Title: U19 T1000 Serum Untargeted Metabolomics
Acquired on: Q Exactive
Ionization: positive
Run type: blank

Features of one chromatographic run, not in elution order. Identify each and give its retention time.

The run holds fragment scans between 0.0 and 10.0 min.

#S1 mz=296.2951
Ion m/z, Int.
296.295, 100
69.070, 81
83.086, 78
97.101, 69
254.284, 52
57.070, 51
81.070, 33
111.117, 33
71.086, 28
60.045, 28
The ion is C19H38NO+. Estimated probability 0.98. Eluted at 4.9 min.
Peak formulas, by exact mass: 57.070 C4H9+; 60.045 C2H6NO+; 69.070 C5H9+; 71.086 C5H11+; 81.070 C6H9+; 83.086 C6H11+; 97.101 C7H13+; 111.117 C8H15+; 254.284 C17H36N+ loss of C2H2O; 296.295 precursor

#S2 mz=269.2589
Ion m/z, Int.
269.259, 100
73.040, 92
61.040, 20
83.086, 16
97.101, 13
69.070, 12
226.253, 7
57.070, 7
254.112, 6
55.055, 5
Ion C16H33N2O+, likely [M+H]+ of C16H32N2O; structure open. Estimated probability 0.81. Eluted at 5.1 min.
Peak formulas, by exact mass: 55.055 C4H7+; 57.070 C4H9+; 69.070 C5H9+; 73.040 C2H5N2O+; 83.086 C6H11+; 97.101 C7H13+; 226.253 C15H32N+ loss of HNCO; 269.259 precursor

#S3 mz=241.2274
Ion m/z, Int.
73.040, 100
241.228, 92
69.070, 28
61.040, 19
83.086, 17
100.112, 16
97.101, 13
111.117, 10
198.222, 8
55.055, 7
Ion C14H29N2O+, likely [M+H]+ of C14H28N2O; structure open. Estimated probability 0.88. Eluted at 5.1 min.
Candidates for C14H28N2O [M+H]+, with the chance of each: 0.08 4-undecylimidazolidin-2-one, CCCCCCCCCCCC1CNC(=O)N1; 0.07 5,5-dipentyl-1,3-diazinan-2-one, CCCCCC1(CCCCC)CNC(=O)NC1; 0.04 4,5,6-tri(propan-2-yl)-1,3-diazepan-2-one, CC(C)C1CNC(=O)NC(C(C)C)C1C(C)C; 0.03 CCCCCC1(CCCCC)CCNC(=O)N1 (in silico); 0.78 none of these
Peak formulas, by exact mass: 55.055 C4H7+; 69.070 C5H9+; 73.040 C2H5N2O+; 83.086 C6H11+; 97.101 C7H13+; 100.112 C6H14N+; 111.117 C8H15+; 198.222 C13H28N+ loss of HNCO; 241.228 precursor

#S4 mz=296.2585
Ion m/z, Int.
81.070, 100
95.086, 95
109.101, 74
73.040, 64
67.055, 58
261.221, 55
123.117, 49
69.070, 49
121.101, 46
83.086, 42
The ion is C18H34NO2+. Estimated probability 0.99. Eluted at 5.3 min.
Peak formulas, by exact mass: 67.055 C5H7+; 69.070 C5H9+; 81.070 C6H9+; 83.086 C6H11+; 95.086 C7H11+; 109.101 C8H13+; 121.101 C9H13+; 123.117 C9H15+; 261.221 C18H29O+ loss of H2O + NH3

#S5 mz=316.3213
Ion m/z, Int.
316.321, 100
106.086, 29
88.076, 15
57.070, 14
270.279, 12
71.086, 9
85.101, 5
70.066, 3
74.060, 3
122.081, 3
The ion is C19H42NO2+. Estimated probability 1.00. Eluted at 4.7 min.
Peak formulas, by exact mass: 57.070 C4H9+; 71.086 C5H11+; 85.101 C6H13+; 270.279 C17H36NO+ loss of C2H6O; 316.321 precursor

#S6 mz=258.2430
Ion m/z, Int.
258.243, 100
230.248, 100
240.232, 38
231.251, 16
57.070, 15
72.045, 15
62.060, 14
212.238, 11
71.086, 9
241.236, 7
The ion is C15H32NO2+. Class: Carboxylic acids and derivatives. Estimated probability 1.00. Eluted at 5.4 min.
Peak formulas, by exact mass: 57.070 C4H9+; 62.060 C2H8NO+; 71.086 C5H11+; 72.045 C3H6NO+; 212.238 C14H30N+ loss of CH2O2; 230.248 C14H32NO+ loss of CO; 240.232 C15H30NO+ loss of H2O; 258.243 precursor

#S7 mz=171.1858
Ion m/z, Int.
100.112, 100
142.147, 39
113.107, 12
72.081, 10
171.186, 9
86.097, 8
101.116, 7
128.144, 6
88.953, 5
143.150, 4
Ion C10H23N2+, likely [M+H]+ of C10H22N2; structure open. Estimated probability 0.88. Eluted at 4.7 min.
Candidates for C10H22N2 [M+H]+, with the chance of each: 0.17 N,N,N',N'-tetraethylethene-1,2-diamine, CCN(C=CN(CC)CC)CC; 0.83 none of these
Peak formulas, by exact mass: 72.081 C4H10N+ loss of C6H13N; 86.097 C5H12N+ loss of C5H11N; 100.112 C6H14N+ loss of C4H9N; 113.107 C6H13N2+ loss of C4H10; 128.144 C8H18N+ loss of C2H5N; 171.186 precursor

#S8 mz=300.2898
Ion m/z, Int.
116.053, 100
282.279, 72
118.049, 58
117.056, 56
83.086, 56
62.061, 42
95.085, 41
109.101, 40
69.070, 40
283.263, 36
Lipid: NAE 16:0 (C18H37NO2, [M+H]+). The spectrum gives chain length, not branching or attachment site. Eluted at 5.4 min.
Peak formulas, by exact mass: 62.061 C2H8NO+; 69.070 C5H9+; 83.086 C6H11+; 95.085 C7H11+; 109.101 C8H13+; 282.279 C18H36NO+ loss of H2O; 283.263 C18H35O2+ loss of NH3

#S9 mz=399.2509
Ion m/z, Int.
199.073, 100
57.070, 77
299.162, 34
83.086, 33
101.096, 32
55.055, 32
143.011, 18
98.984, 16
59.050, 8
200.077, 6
Best structure, with high confidence: Tri(butoxyethyl)phosphate, CCCCOCCOP(=O)(OCCOCCCC)OCCOCCCC (C18H39O7P, [M+H]+). Estimated probability 0.97. Eluted at 5.6 min.
Candidates for C18H39O7P [M+H]+, with the chance of each: 0.97 Tri(butoxyethyl)phosphate, CCCCOCCOP(=O)(OCCOCCCC)OCCOCCCC; 0.03 none of these
Peak formulas, by exact mass: 55.055 C4H7+; 57.070 C4H9+ (*CCCC); 59.050 C3H7O+; 83.086 C6H11+; 98.984 H4O4P+; 101.096 C6H13O+ (*CCOCCCC); 143.011 C2H8O5P+; 199.073 C6H16O5P+; 299.162 C12H28O6P+ (*OP(=O)(OCCOCCCC)OCCOCCCC)

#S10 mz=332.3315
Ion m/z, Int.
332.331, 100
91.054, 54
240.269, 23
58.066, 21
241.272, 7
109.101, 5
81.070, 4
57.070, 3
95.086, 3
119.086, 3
Benzyl-dimethyl-tetradecylammonium, CCCCCCCCCCCCCC[N+](C)(C)Cc1ccccc1 or a close isomer (C23H42N, [M]+). Estimated probability 0.93. Eluted at 5.6 min.
Candidates for C23H42N [M]+, with the chance of each: 0.93 Benzyl-dimethyl-tetradecylammonium, CCCCCCCCCCCCCC[N+](C)(C)Cc1ccccc1; 0.07 none of these
Peak formulas, by exact mass: 57.070 C4H9+; 58.066 C3H8N+; 81.070 C6H9+; 91.054 C7H7+; 95.086 C7H11+; 109.101 C8H13+; 119.086 C9H11+; 240.269 C16H34N+ loss of C7H8; 332.331 precursor

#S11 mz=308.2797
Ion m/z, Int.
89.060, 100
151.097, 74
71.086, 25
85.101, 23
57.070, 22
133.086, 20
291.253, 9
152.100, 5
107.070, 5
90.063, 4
Ion C16H38NO4+, likely [M+NH4]+ of C16H34O4; structure open. Estimated probability 0.98. Eluted at 5.4 min.
Candidates for C16H34O4 [M+NH4]+, with the chance of each: 0.49 2-[2-(2-decoxyethoxy)ethoxy]ethanol, CCCCCCCCCCOCCOCCOCCO; 0.14 2-[2-[2-(8-methylnonoxy)ethoxy]ethoxy]ethanol, CC(C)CCCCCCCOCCOCCOCCO; 0.06 2-[2-[2-(3-methylnonoxy)ethoxy]ethoxy]ethanol, CCCCCCC(C)CCOCCOCCOCCO; 0.04 2-[2-[2-(7-methylnonoxy)ethoxy]ethoxy]ethanol, CCC(C)CCCCCCOCCOCCOCCO; 0.27 none of these
Peak formulas, by exact mass: 57.070 C4H9+; 71.086 C5H11+; 85.101 C6H13+; 107.070 C4H11O3+; 151.097 C6H15O4+; 291.253 C16H35O4+ loss of NH3
